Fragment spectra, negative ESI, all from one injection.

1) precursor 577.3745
ms2 = [(69.0346, 0.106, "C4H5O-"), (151.1126, 0.067, "C10H15O-"), (161.0973, 0.124, "C11H13O-"), (179.1078, 0.404, "C11H15O2-"), (197.1183, 1.000, "C11H17O3-"), (241.1080, 0.169, "C12H17O5-"), (279.2329, 0.943, "C18H31O2-"), (297.1347, 0.132, "C15H21O6-"), (315.1447, 0.258), (577.3745, 0.789, "C33H53O8- (precursor)")]
Annotation: C33H53O8-; most likely C33H54O8 as [M-H]-. No structure assigned. Estimated probability 0.97. Collision energy 27.5.

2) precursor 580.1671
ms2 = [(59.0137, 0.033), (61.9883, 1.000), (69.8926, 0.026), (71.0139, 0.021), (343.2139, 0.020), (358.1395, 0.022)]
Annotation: No annotation. Collision energy 27.5.

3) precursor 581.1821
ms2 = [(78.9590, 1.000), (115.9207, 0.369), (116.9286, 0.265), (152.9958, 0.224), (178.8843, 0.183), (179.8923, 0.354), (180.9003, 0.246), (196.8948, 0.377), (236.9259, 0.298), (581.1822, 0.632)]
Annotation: No confident match or formula. Collision energy 27.5.

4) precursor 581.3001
ms2 = [(71.0138, 0.058, "C3H3O2-"), (79.9573, 0.093), (80.9651, 0.584, "HO3S-"), (94.9808, 0.127, "CH3O3S-"), (152.9861, 0.062, "C3H5O5S-"), (164.9862, 0.101, "C4H5O5S-"), (225.0072, 0.147, "C6H9O7S-"), (283.2640, 0.162), (508.3411, 0.104), (581.2994, 1.000, "C27H49O11S- (precursor)")]
Annotation: C27H49O11S-; most likely C27H50O11S as [M-H]-. No structure assigned. Likely class: Glycerolipids. Estimated probability 0.98. Collision energy 27.5.

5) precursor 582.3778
ms2 = [(59.0138, 0.181), (78.9590, 0.201, "O3P-"), (80.9652, 0.069), (152.9961, 0.037, "C3H6O5P-"), (168.0431, 0.034, "C4H11NO4P-"), (224.0693, 0.086, "C7H15NO5P-"), (283.2641, 1.000, "C18H35O2-"), (284.2674, 0.074), (508.3405, 0.649), (509.3441, 0.060)]
Annotation: LPC 18:0, C26H54NO7P, [M+CH3COO]- (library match). Collision energy 27.5.

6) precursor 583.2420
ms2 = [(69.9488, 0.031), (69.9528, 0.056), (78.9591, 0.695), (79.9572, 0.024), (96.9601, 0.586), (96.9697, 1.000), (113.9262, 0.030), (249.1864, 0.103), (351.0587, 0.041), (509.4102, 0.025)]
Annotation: Unknown. Collision energy 27.5.

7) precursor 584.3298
ms2 = [(61.9883, 0.206), (102.0560, 0.246, "C4H8NO2-"), (116.0717, 0.121, "C5H10NO2-"), (128.0354, 0.627, "C5H6NO3-"), (129.0670, 0.093, "C5H9N2O2-"), (146.0459, 0.166, "C5H8NO4-"), (182.1296, 0.077, "C9H16N3O-"), (224.1402, 0.106, "C11H18N3O2-"), (455.2870, 0.277), (584.3297, 1.000, "C27H46N5O9- (precursor)")]
Annotation: Ion formula C27H46N5O9-; adduct and structure open. Likely class: Carboxylic acids and derivatives. Estimated probability 1.00. Collision energy 27.5.

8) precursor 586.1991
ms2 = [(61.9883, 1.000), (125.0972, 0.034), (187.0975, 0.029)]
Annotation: Formula only (level 4): ion C22H36NO17-; adduct uncertain. Collision energy 27.5.

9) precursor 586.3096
ms2 = [(61.9883, 0.153), (102.0561, 0.395, "C4H8NO2-"), (115.0514, 0.186, "C4H7N2O2-"), (128.0354, 0.987, "C5H6NO3-"), (130.0874, 0.239, "C6H12NO2-"), (146.0460, 0.347, "C5H8NO4-"), (168.0778, 0.216, "C7H10N3O2-"), (413.2401, 0.376, "C18H37O10-"), (542.2830, 0.766, "C24H40N5O9-"), (586.3089, 1.000, "C26H44N5O10- (precursor)")]
Annotation: Ion formula C26H44N5O10-; adduct and structure open. Estimated probability 0.98. Collision energy 27.5.

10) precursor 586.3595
ms2 = [(59.0138, 0.246, "C2H3O2-"), (71.0138, 0.213, "C3H3O2-"), (85.0296, 0.069, "C4H5O2-"), (89.0245, 0.113, "C3H5O3-"), (101.0244, 0.136, "C4H5O3-"), (113.0244, 0.075, "C5H5O3-"), (158.1189, 0.065, "C8H16NO2-"), (167.1441, 0.067, "C11H19O-"), (211.1341, 0.090, "C12H19O3-"), (586.3593, 1.000, "C30H52NO10- (precursor)")]
Annotation: C30H52NO10-; most likely C30H53NO10 as [M-H]-. No structure assigned. Estimated probability 0.98. Collision energy 27.5.

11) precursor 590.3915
ms2 = [(59.0138, 1.000, "C2H3O2-"), (71.0138, 0.615, "C3H3O2-"), (89.0245, 0.703, "C3H5O3-"), (101.0245, 0.386, "C4H5O3-"), (113.0245, 0.203, "C5H5O3-"), (119.0350, 0.392, "C4H7O4-"), (225.2221, 0.156, "C15H29O-"), (410.3278, 0.466, "C24H44NO4-"), (428.3368, 0.176), (590.3907, 0.707, "C30H56NO10- (precursor)")]
Annotation: Ion formula C30H56NO10-; adduct and structure open. Estimated probability 0.99. Collision energy 27.5.

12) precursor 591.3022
ms2 = [(59.0138, 0.499, "C2H3O2-"), (61.9883, 0.066), (71.0138, 0.442, "C3H3O2-"), (85.0295, 0.139, "C4H5O2-"), (89.0244, 0.326, "C3H5O3-"), (101.0244, 0.331, "C4H5O3-"), (113.0245, 0.158, "C5H5O3-"), (119.0350, 0.169, "C4H7O4-"), (429.2493, 0.171, "C22H37O8-"), (591.3030, 1.000, "C28H47O13- (precursor)")]
Annotation: Ion formula C28H47O13-; adduct and structure open. Estimated probability 0.99. Collision energy 27.5.

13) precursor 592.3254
ms2 = [(59.0138, 0.232, "C2H3O2-"), (61.9883, 0.420), (78.9589, 0.140, "O3P-"), (80.9652, 0.156), (113.0973, 0.150, "C7H13O-"), (275.2016, 0.115, "C18H27O2-"), (293.2122, 1.000, "C18H29O3-"), (307.2282, 0.105, "C19H31O3-"), (518.2886, 0.509, "C25H45NO8P-"), (519.2893, 0.078)]
Annotation: Ion formula C28H51NO10P-; adduct and structure open. Likely class: Glycerophospholipids. Estimated probability 0.97. Collision energy 27.5.

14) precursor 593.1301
ms2 = [(80.9652, 0.042), (121.0296, 1.000, "C7H5O2-"), (122.0329, 0.026), (165.0193, 0.051, "C8H5O4-"), (181.0657, 0.024), (209.0454, 0.594, "C10H9O5-"), (210.0489, 0.022), (505.1130, 0.033), (549.1036, 0.070, "C28H21O12-"), (593.1288, 0.091, "C30H25O13- (precursor)")]
Annotation: C30H25O13-; most likely C30H26O13 as [M-H]-. No structure assigned. Estimated probability 0.93. Collision energy 27.5.
Structure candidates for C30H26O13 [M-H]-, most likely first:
29% O=C(O)c1ccc(C(=O)OCCOC(=O)c2ccc(C(=O)OCCOC(=O)c3ccc(C(=O)OCCO)cc3)cc2)cc1
71% none of these

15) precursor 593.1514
ms2 = [(59.0138, 0.098, "C2H3O2-"), (61.9883, 0.110), (191.0562, 0.106, "C7H11O6-"), (195.1026, 0.114, "C11H15O3-"), (227.0349, 0.354, "C13H7O4-"), (229.0509, 0.129, "C13H9O4-"), (255.0297, 0.648), (284.0327, 0.657, "C15H8O6-•"), (285.0403, 1.000, "C15H9O6-"), (593.1512, 0.940, "C27H29O15- (precursor)")]
Annotation: Ion formula C27H29O15-; adduct and structure open. Estimated probability 1.00. Collision energy 27.5.

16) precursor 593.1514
ms2 = [(59.0138, 0.098, "C2H3O2-"), (61.9883, 0.110), (191.0562, 0.106, "C7H11O6-"), (195.1026, 0.114, "C11H15O3-"), (227.0349, 0.354, "C13H7O4-"), (229.0509, 0.129, "C13H9O4-"), (255.0297, 0.648), (284.0327, 0.657, "C15H8O6-•"), (285.0403, 1.000, "C15H9O6-"), (593.1512, 0.940, "C27H29O15- (precursor)")]
Annotation: Ion formula C27H29O15-; adduct and structure open. Estimated probability 1.00. Collision energy 27.5.

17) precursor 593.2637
ms2 = [(71.0138, 0.233, "C3H3O2-"), (79.9573, 0.109), (80.9651, 0.589, "HO3S-"), (85.0295, 0.171, "C4H5O2-"), (94.9809, 0.133, "CH3O3S-"), (113.0245, 0.224, "C5H5O3-"), (125.0245, 0.088, "C6H5O3-"), (164.9862, 0.099, "C4H5O5S-"), (225.0072, 0.166, "C6H9O7S-"), (593.2623, 1.000, "C27H45O12S- (precursor)")]
Annotation: C27H45O12S-; most likely C27H46O12S as [M-H]-. No structure assigned. Estimated probability 0.92. Collision energy 27.5.

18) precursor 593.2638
ms2 = [(61.9883, 0.089), (71.0138, 0.078, "C3H3O2-"), (78.9859, 0.059, "CH3O2S-"), (79.9573, 0.084), (80.9652, 0.649, "HO3S-"), (94.9808, 0.152, "CH3O3S-"), (152.9861, 0.062, "C3H5O5S-"), (164.9862, 0.091, "C4H5O5S-"), (225.0073, 0.145, "C6H9O7S-"), (593.2629, 1.000, "C27H45O12S- (precursor)")]
Annotation: Ion formula C27H45O12S-; adduct and structure open. Estimated probability 0.97. Collision energy 27.5.

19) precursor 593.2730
ms2 = [(78.9591, 0.679, "O3P-"), (96.9696, 0.118, "H2O4P-"), (152.9958, 1.000, "C3H6O5P-"), (223.0015, 0.090, "C6H8O7P-"), (241.0118, 0.245, "C6H10O8P-"), (277.2172, 0.447, "C18H29O2-"), (278.2198, 0.025), (315.0486, 0.195, "C9H16O10P-"), (333.0591, 0.023), (593.2728, 0.827, "C27H46O12P- (precursor)")]
Annotation: [M-H]- of LPI 18:3, C27H47O12P (rule-based lipid annotation). Collision energy 27.5.

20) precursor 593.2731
ms2 = [(78.9591, 0.773, "O3P-"), (96.9696, 0.160, "H2O4P-"), (152.9958, 0.695, "C3H6O5P-"), (223.0016, 0.026), (241.0119, 0.344, "C6H10O8P-"), (277.2172, 0.515, "C18H29O2-"), (278.2197, 0.037), (315.0485, 0.116, "C9H16O10P-"), (413.2096, 0.078, "C21H34O6P-"), (593.2731, 1.000, "C27H46O12P- (precursor)")]
Annotation: LPI 18:3, C27H47O12P, [M-H]-; lysophosphatidylinositol by its class-specific fragments. Collision energy 27.5.

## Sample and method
Source given for the study: Lycium chinense
Mass spectrometer: Q Exactive
Title: Reference metabolome of Lycium chinense, several tissues, redundant spectra removed
